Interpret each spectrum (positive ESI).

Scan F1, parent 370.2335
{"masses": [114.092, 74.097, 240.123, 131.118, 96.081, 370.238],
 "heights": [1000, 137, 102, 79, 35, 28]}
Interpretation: Ion formula probably C18H32N3O5+. (p = 0.57). tR 2.8 min.
Peak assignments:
370.238: C18H32N3O5+ (precursor)
240.123: C12H18NO4+
131.118: C6H15N2O+
114.092: C6H12NO+
74.097: C4H12N+

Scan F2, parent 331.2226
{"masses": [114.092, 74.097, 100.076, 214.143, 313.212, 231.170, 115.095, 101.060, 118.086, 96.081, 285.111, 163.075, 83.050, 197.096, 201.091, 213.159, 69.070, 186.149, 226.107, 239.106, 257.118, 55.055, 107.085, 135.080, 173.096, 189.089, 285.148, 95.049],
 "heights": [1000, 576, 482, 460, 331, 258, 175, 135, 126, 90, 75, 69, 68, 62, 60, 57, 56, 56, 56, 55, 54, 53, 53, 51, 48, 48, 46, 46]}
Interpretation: Likely formula C16H30N2O5 ([M+H]+, ion C16H31N2O5+). (p = 0.93). tR 2.9 min.
Peak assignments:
313.212: C16H29N2O4+ (H2O lost)
231.170: C11H23N2O3+
214.143: C11H20NO3+
186.149: C10H20NO2+
173.096: C12H13O+
163.075: C10H11O2+
135.080: C9H11O+
118.086: C5H12NO2+
114.092: C6H12NO+
107.085: C8H11+
101.060: C5H9O2+
100.076: C5H10NO+
96.081: C6H10N+
95.049: C6H7O+
83.050: C5H7O+
74.097: C4H12N+
69.070: C5H9+
55.055: C4H7+

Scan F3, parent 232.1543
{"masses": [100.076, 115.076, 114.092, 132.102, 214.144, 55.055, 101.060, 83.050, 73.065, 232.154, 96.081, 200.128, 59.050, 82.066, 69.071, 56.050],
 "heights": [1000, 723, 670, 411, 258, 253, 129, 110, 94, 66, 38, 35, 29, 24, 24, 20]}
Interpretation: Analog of 3-hydroxypentanoyl 5-aminovaleric acid (CCC(O)CC(=O)NCCCCC(=O)O); mass difference +14.0157, +CH2. Formula C11H21NO4, [M+H]+. Likely change: one more CH2 (methylated form or homolog). The formula is firmer than the structure. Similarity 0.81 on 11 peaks. tR 2.9 min.
Peak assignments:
232.154: C11H22NO4+ (precursor)
214.144: C11H20NO3+ (H2O lost)
200.128: C10H18NO3+ (CH4O lost)
132.102: C6H14NO2+
115.076: C6H11O2+
114.092: C6H12NO+
101.060: C5H9O2+
100.076: C5H10NO+
96.081: C6H10N+
83.050: C5H7O+
82.066: C5H8N+
73.065: C4H9O+
69.071: C5H9+
59.050: C3H7O+
55.055: C4H7+

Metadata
Source given for the study: environmental samples
Instrument: Q Exactive
Method: LC-MS/MS positive mode, Q Exactive
Material: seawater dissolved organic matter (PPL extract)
Setting: CTD cast seawater
Title: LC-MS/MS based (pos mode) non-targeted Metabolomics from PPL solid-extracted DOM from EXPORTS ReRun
